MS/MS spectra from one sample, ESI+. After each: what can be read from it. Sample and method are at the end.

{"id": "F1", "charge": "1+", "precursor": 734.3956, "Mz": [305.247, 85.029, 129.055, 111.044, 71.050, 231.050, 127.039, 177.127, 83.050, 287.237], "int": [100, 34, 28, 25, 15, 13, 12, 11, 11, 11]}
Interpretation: C35H60NO15+; most likely C35H56O15 as [M+NH4]+. No structure assigned. Class: Prenol lipids. Confidence 0.99. RT = 352 s.
Assigned peaks: 71.050 = C4H7O+ | 83.050 = C5H7O+ | 85.029 = C4H5O2+ | 111.044 = C6H7O2+ | 127.039 = C6H7O3+ | 129.055 = C6H9O3+ | 177.127 = C12H17O+ | 231.050 = C9H11O7+ | 287.237 = C20H31O+ | 305.247 = C20H33O2+

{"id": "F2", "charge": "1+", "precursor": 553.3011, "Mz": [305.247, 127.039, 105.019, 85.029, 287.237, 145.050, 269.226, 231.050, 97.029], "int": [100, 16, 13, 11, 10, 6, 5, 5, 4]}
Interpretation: C29H45O10+; most likely C29H44O10 as [M+H]+. No structure assigned. Class: Prenol lipids. Confidence 0.99. RT = 353 s.
Assigned peaks: 85.029 = C4H5O2+ | 97.029 = C5H5O2+ | 105.019 = C3H5O4+ | 127.039 = C6H7O3+ | 145.050 = C6H9O4+ | 231.050 = C9H11O7+ | 269.226 = C20H29+ | 287.237 = C20H31O+ | 305.247 = C20H33O2+

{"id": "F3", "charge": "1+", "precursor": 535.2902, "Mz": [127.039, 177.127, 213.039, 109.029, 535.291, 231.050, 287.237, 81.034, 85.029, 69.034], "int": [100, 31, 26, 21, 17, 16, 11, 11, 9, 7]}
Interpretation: Ion formula probably C29H43O9+. Confidence 0.88. RT = 350 s.
Assigned peaks: 69.034 = C4H5O+ | 81.034 = C5H5O+ | 85.029 = C4H5O2+ | 109.029 = C6H5O2+ | 127.039 = C6H7O3+ | 177.127 = C12H17O+ | 213.039 = C9H9O6+ | 231.050 = C9H11O7+ | 287.237 = C20H31O+ | 535.291 = precursor

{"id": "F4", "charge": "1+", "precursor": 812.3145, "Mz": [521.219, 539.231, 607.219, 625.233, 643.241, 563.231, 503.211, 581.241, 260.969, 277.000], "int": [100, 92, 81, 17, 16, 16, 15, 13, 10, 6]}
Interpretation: Not annotated. RT = 350 s

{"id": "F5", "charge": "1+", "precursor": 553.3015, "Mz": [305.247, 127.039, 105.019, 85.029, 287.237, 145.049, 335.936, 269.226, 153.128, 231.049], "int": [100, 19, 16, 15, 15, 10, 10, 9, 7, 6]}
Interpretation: C29H45O10+; most likely C29H44O10 as [M+H]+. No structure assigned. Class: Prenol lipids. Confidence 0.98. RT = 354 s.
Assigned peaks: 85.029 = C4H5O2+ | 105.019 = C3H5O4+ | 127.039 = C6H7O3+ | 145.049 = C6H9O4+ | 153.128 = C10H17O+ | 231.049 = C9H11O7+ | 269.226 = C20H29+ | 287.237 = C20H31O+ | 305.247 = C20H33O2+

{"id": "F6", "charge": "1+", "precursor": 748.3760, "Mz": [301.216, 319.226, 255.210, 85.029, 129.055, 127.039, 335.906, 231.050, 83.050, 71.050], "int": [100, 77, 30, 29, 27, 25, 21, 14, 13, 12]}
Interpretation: C35H58NO16+; most likely C35H54O16 as [M+NH4]+. No structure assigned. Class: Prenol lipids. Confidence 0.94. RT = 347 s.
Assigned peaks: 71.050 = C4H7O+ | 83.050 = C5H7O+ | 85.029 = C4H5O2+ | 127.039 = C6H7O3+ | 129.055 = C6H9O3+ | 231.050 = C9H11O7+ | 255.210 = C19H27+ | 301.216 = C20H29O2+ | 319.226 = C20H31O3+

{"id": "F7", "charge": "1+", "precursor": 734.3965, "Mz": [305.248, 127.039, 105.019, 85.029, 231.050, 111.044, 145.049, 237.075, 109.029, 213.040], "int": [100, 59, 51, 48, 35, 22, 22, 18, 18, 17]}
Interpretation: C35H60NO15+; most likely C35H56O15 as [M+NH4]+. No structure assigned. Class: Prenol lipids. Confidence 0.97. RT = 349 s.
Assigned peaks: 85.029 = C4H5O2+ | 105.019 = C3H5O4+ | 109.029 = C6H5O2+ | 111.044 = C6H7O2+ | 127.039 = C6H7O3+ | 145.049 = C6H9O4+ | 213.040 = C9H9O6+ | 231.050 = C9H11O7+ | 237.075 = C12H13O5+ | 305.248 = C20H33O2+

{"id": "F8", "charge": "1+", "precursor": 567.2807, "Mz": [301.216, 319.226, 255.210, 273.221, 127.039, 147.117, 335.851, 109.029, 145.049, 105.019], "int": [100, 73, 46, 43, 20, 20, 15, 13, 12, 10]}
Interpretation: Ion formula C29H43O11+; adduct and structure open. Confidence 0.99. RT = 348 s.
Assigned peaks: 105.019 = C3H5O4+ | 109.029 = C6H5O2+ | 127.039 = C6H7O3+ | 145.049 = C6H9O4+ | 147.117 = C11H15+ | 255.210 = C19H27+ | 273.221 = C19H29O+ | 301.216 = C20H29O2+ | 319.226 = C20H31O3+

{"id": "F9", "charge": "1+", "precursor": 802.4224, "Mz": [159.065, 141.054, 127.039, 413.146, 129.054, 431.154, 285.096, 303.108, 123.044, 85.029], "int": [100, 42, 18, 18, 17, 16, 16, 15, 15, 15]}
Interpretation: C39H64NO16+; most likely C39H60O16 as [M+NH4]+. No structure assigned. Class: Prenol lipids. Confidence 0.97. RT = 354 s.
Assigned peaks: 85.029 = C4H5O2+ | 123.044 = C7H7O2+ | 127.039 = C6H7O3+ | 129.054 = C6H9O3+ | 141.054 = C7H9O3+ | 159.065 = C7H11O4+ | 285.096 = C13H17O7+ | 303.108 = C13H19O8+ | 413.146 = C19H25O10+ | 431.154 = C19H27O11+

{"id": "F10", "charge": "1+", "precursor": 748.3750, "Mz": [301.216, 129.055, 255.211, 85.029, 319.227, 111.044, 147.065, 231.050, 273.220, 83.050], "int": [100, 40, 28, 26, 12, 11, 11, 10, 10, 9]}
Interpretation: C35H58NO16+; most likely C35H54O16 as [M+NH4]+. No structure assigned. Class: Prenol lipids. Confidence 0.97. RT = 347 s.
Assigned peaks: 83.050 = C5H7O+ | 85.029 = C4H5O2+ | 111.044 = C6H7O2+ | 129.055 = C6H9O3+ | 147.065 = C6H11O4+ | 231.050 = C9H11O7+ | 255.211 = C19H27+ | 273.220 = C19H29O+ | 301.216 = C20H29O2+ | 319.227 = C20H31O3+

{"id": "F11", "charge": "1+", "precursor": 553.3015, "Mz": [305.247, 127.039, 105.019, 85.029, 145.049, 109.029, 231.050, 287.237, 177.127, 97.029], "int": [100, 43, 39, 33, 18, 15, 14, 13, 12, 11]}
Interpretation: Ion formula C29H45O10+; adduct and structure open. Class: Prenol lipids. Confidence 0.99. RT = 349 s.
Assigned peaks: 85.029 = C4H5O2+ | 97.029 = C5H5O2+ | 105.019 = C3H5O4+ | 109.029 = C6H5O2+ | 127.039 = C6H7O3+ | 145.049 = C6H9O4+ | 177.127 = C12H17O+ | 231.050 = C9H11O7+ | 287.237 = C20H31O+ | 305.247 = C20H33O2+

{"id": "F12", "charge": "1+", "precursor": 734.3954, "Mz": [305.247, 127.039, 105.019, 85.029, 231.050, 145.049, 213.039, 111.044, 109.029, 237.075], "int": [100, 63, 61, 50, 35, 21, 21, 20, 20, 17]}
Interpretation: C35H60NO15+; most likely C35H56O15 as [M+NH4]+. No structure assigned. Class: Prenol lipids. Confidence 0.97. RT = 350 s.
Assigned peaks: 85.029 = C4H5O2+ | 105.019 = C3H5O4+ | 109.029 = C6H5O2+ | 111.044 = C6H7O2+ | 127.039 = C6H7O3+ | 145.049 = C6H9O4+ | 213.039 = C9H9O6+ | 231.050 = C9H11O7+ | 237.075 = C12H13O5+ | 305.247 = C20H33O2+

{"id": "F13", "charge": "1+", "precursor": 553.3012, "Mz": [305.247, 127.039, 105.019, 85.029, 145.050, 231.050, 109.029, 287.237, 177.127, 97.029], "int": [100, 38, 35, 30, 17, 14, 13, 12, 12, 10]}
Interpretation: Ion formula C29H45O10+; adduct and structure open. Class: Prenol lipids. Confidence 0.99. RT = 350 s.
Assigned peaks: 85.029 = C4H5O2+ | 97.029 = C5H5O2+ | 105.019 = C3H5O4+ | 109.029 = C6H5O2+ | 127.039 = C6H7O3+ | 145.050 = C6H9O4+ | 177.127 = C12H17O+ | 231.050 = C9H11O7+ | 287.237 = C20H31O+ | 305.247 = C20H33O2+

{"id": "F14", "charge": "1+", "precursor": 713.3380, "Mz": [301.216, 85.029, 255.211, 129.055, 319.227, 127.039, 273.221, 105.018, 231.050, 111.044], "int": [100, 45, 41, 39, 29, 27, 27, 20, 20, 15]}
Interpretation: C35H53O15+; most likely C35H52O15 as [M+H]+. No structure assigned. Class: Prenol lipids. Confidence 0.91. RT = 345 s.
Assigned peaks: 85.029 = C4H5O2+ | 105.018 = C3H5O4+ | 111.044 = C6H7O2+ | 127.039 = C6H7O3+ | 129.055 = C6H9O3+ | 231.050 = C9H11O7+ | 255.211 = C19H27+ | 273.221 = C19H29O+ | 301.216 = C20H29O2+ | 319.227 = C20H31O3+

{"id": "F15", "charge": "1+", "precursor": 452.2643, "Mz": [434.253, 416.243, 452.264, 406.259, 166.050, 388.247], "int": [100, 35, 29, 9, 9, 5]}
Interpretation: C24H38NO7+; most likely C24H37NO7 as [M+H]+. No structure assigned. Confidence 0.80. RT = 350 s.
Assigned peaks: 166.050 = C8H8NO3+ | 388.247 = C23H34NO4+ (CH2O2 + H2O lost) | 406.259 = C23H36NO5+ (CH2O2 lost) | 416.243 = C24H34NO5+ (2 H2O lost) | 434.253 = C24H36NO6+ (H2O lost) | 452.264 = precursor

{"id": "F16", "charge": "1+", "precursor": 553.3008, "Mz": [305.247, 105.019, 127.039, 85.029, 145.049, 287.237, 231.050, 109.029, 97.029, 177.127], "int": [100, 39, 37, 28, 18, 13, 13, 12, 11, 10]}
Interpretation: C29H45O10+; most likely C29H44O10 as [M+H]+. No structure assigned. Class: Prenol lipids. Confidence 0.99. RT = 351 s.
Assigned peaks: 85.029 = C4H5O2+ | 97.029 = C5H5O2+ | 105.019 = C3H5O4+ | 109.029 = C6H5O2+ | 127.039 = C6H7O3+ | 145.049 = C6H9O4+ | 177.127 = C12H17O+ | 231.050 = C9H11O7+ | 287.237 = C20H31O+ | 305.247 = C20H33O2+

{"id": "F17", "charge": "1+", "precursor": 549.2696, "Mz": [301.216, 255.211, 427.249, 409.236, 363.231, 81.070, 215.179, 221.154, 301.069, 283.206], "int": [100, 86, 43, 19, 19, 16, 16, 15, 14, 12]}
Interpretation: Ion formula C29H41O10+; adduct and structure open. Confidence 1.00. RT = 345 s.
Assigned peaks: 81.070 = C6H9+ | 215.179 = C16H23+ | 221.154 = C14H21O2+ | 255.211 = C19H27+ | 283.206 = C20H27O+ | 301.069 = C16H13O6+ | 301.216 = C20H29O2+ | 363.231 = C25H31O2+ | 409.236 = C26H33O4+ | 427.249 = C26H35O5+

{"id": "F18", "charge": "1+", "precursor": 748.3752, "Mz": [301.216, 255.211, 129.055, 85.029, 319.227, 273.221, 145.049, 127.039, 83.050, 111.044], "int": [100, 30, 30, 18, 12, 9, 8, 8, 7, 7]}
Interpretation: C35H58NO16+; most likely C35H54O16 as [M+NH4]+. No structure assigned. Class: Prenol lipids. Confidence 0.97. RT = 343 s.
Assigned peaks: 83.050 = C5H7O+ | 85.029 = C4H5O2+ | 111.044 = C6H7O2+ | 127.039 = C6H7O3+ | 129.055 = C6H9O3+ | 145.049 = C6H9O4+ | 255.211 = C19H27+ | 273.221 = C19H29O+ | 301.216 = C20H29O2+ | 319.227 = C20H31O3+

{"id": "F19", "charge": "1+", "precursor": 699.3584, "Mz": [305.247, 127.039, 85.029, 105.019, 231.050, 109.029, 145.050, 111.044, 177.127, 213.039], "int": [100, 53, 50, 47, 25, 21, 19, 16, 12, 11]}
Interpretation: C35H55O14+; most likely C35H54O14 as [M+H]+. No structure assigned. Class: Prenol lipids. Confidence 0.96. RT = 349 s.
Assigned peaks: 85.029 = C4H5O2+ | 105.019 = C3H5O4+ | 109.029 = C6H5O2+ | 111.044 = C6H7O2+ | 127.039 = C6H7O3+ | 145.050 = C6H9O4+ | 177.127 = C12H17O+ | 213.039 = C9H9O6+ | 231.050 = C9H11O7+ | 305.247 = C20H33O2+

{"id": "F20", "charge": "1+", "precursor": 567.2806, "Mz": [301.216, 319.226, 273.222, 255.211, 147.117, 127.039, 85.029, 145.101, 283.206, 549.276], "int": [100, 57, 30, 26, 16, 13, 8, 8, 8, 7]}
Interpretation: Ion formula C29H43O11+; adduct and structure open. Confidence 0.99. RT = 349 s.
Assigned peaks: 85.029 = C4H5O2+ | 127.039 = C6H7O3+ | 145.101 = C11H13+ | 147.117 = C11H15+ | 255.211 = C19H27+ | 273.222 = C19H29O+ | 283.206 = C20H27O+ | 301.216 = C20H29O2+ | 319.226 = C20H31O3+

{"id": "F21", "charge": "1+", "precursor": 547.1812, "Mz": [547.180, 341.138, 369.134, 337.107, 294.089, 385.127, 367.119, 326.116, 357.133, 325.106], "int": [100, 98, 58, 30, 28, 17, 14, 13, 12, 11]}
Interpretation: Ion formula probably C27H31O12+. Confidence 0.78. RT = 345 s.
Assigned peaks: 294.089 = C18H14O4+• | 325.106 = C19H17O5+ | 326.116 = C19H18O5+• | 337.107 = C20H17O5+ | 341.138 = C20H21O5+ | 357.133 = C20H21O6+ | 367.119 = C21H19O6+ | 369.134 = C21H21O6+ | 385.127 = C21H21O7+ | 547.180 = precursor

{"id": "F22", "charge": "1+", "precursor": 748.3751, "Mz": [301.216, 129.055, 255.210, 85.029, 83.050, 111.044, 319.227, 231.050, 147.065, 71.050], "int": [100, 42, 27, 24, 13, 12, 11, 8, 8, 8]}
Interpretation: C35H58NO16+; most likely C35H54O16 as [M+NH4]+. No structure assigned. Class: Prenol lipids. Confidence 0.97. RT = 345 s.
Assigned peaks: 71.050 = C4H7O+ | 83.050 = C5H7O+ | 85.029 = C4H5O2+ | 111.044 = C6H7O2+ | 129.055 = C6H9O3+ | 147.065 = C6H11O4+ | 231.050 = C9H11O7+ | 255.210 = C19H27+ | 301.216 = C20H29O2+ | 319.227 = C20H31O3+

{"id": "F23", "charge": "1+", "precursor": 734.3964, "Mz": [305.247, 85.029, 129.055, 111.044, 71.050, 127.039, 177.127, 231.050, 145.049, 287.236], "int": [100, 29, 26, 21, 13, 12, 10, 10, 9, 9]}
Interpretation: C35H60NO15+; most likely C35H56O15 as [M+NH4]+. No structure assigned. Class: Prenol lipids. Confidence 0.98. RT = 354 s.
Assigned peaks: 71.050 = C4H7O+ | 85.029 = C4H5O2+ | 111.044 = C6H7O2+ | 127.039 = C6H7O3+ | 129.055 = C6H9O3+ | 145.049 = C6H9O4+ | 177.127 = C12H17O+ | 231.050 = C9H11O7+ | 287.236 = C20H31O+ | 305.247 = C20H33O2+

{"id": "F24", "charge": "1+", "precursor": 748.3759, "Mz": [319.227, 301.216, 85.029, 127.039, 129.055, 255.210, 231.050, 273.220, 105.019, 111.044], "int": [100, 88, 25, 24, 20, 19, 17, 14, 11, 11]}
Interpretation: C35H58NO16+; most likely C35H54O16 as [M+NH4]+. No structure assigned. Class: Prenol lipids. Confidence 0.97. RT = 348 s.
Assigned peaks: 85.029 = C4H5O2+ | 105.019 = C3H5O4+ | 111.044 = C6H7O2+ | 127.039 = C6H7O3+ | 129.055 = C6H9O3+ | 231.050 = C9H11O7+ | 255.210 = C19H27+ | 301.216 = C20H29O2+ | 319.227 = C20H31O3+

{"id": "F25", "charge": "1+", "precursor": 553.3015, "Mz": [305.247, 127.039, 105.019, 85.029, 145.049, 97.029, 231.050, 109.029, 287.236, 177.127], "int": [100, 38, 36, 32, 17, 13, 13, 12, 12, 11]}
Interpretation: C29H45O10+; most likely C29H44O10 as [M+H]+. No structure assigned. Class: Prenol lipids. Confidence 0.99. RT = 348 s.
Assigned peaks: 85.029 = C4H5O2+ | 97.029 = C5H5O2+ | 105.019 = C3H5O4+ | 109.029 = C6H5O2+ | 127.039 = C6H7O3+ | 145.049 = C6H9O4+ | 177.127 = C12H17O+ | 231.050 = C9H11O7+ | 287.236 = C20H31O+ | 305.247 = C20H33O2+

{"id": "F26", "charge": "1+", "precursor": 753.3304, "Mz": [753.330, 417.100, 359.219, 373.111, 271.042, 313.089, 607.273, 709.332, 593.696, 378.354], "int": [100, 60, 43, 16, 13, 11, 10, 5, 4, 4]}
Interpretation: C35H54NaO16+; most likely C35H54O16 as [M+Na]+. No structure assigned. Class: Prenol lipids. Confidence 0.94. RT = 344 s.
Assigned peaks: 271.042 = C9H12NaO8+ | 313.089 = C12H18NaO8+ | 359.219 = C20H32NaO4+ | 373.111 = C14H22NaO10+ | 417.100 = C15H22NaO12+ | 607.273 = C29H44NaO12+ | 753.330 = precursor

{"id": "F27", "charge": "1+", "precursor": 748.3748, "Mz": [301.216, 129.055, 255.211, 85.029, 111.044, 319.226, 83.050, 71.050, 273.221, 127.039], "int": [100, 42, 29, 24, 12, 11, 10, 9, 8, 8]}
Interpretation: C35H58NO16+; most likely C35H54O16 as [M+NH4]+. No structure assigned. Class: Prenol lipids. Confidence 0.94. RT = 344 s.
Assigned peaks: 71.050 = C4H7O+ | 83.050 = C5H7O+ | 85.029 = C4H5O2+ | 111.044 = C6H7O2+ | 127.039 = C6H7O3+ | 129.055 = C6H9O3+ | 255.211 = C19H27+ | 273.221 = C19H29O+ | 301.216 = C20H29O2+ | 319.226 = C20H31O3+

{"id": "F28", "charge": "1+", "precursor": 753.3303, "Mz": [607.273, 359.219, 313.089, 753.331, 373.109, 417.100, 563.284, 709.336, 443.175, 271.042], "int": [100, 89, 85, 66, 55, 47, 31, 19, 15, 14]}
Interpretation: C35H54NaO16+; most likely C35H54O16 as [M+Na]+. No structure assigned. Class: Prenol lipids. Confidence 0.91. RT = 343 s.
Assigned peaks: 271.042 = C9H12NaO8+ | 313.089 = C12H18NaO8+ | 359.219 = C20H32NaO4+ | 373.109 = C14H22NaO10+ | 417.100 = C15H22NaO12+ | 607.273 = C29H44NaO12+ | 753.331 = precursor

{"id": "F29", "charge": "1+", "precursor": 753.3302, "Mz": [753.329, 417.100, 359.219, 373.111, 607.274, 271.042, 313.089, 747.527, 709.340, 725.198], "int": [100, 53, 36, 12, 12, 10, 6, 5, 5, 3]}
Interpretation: C35H54NaO16+; most likely C35H54O16 as [M+Na]+. No structure assigned. Class: Prenol lipids. Confidence 0.95. RT = 346 s.
Assigned peaks: 271.042 = C9H12NaO8+ | 313.089 = C12H18NaO8+ | 359.219 = C20H32NaO4+ | 373.111 = C14H22NaO10+ | 417.100 = C15H22NaO12+ | 607.274 = C29H44NaO12+ | 709.340 = C34H54NaO14+ (CO2 lost) | 753.329 = precursor

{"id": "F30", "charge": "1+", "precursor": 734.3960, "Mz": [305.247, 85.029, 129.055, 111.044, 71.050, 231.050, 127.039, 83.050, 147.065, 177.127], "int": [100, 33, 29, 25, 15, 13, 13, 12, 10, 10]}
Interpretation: C35H60NO15+; most likely C35H56O15 as [M+NH4]+. No structure assigned. Class: Prenol lipids. Confidence 0.98. RT = 353 s.
Assigned peaks: 71.050 = C4H7O+ | 83.050 = C5H7O+ | 85.029 = C4H5O2+ | 111.044 = C6H7O2+ | 127.039 = C6H7O3+ | 129.055 = C6H9O3+ | 147.065 = C6H11O4+ | 177.127 = C12H17O+ | 231.050 = C9H11O7+ | 305.247 = C20H33O2+

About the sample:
Organism: Stokesia
Instrument: Orbitrap Fusion
Setting: botanical garden, adult live plants
Material: stem
Dataset: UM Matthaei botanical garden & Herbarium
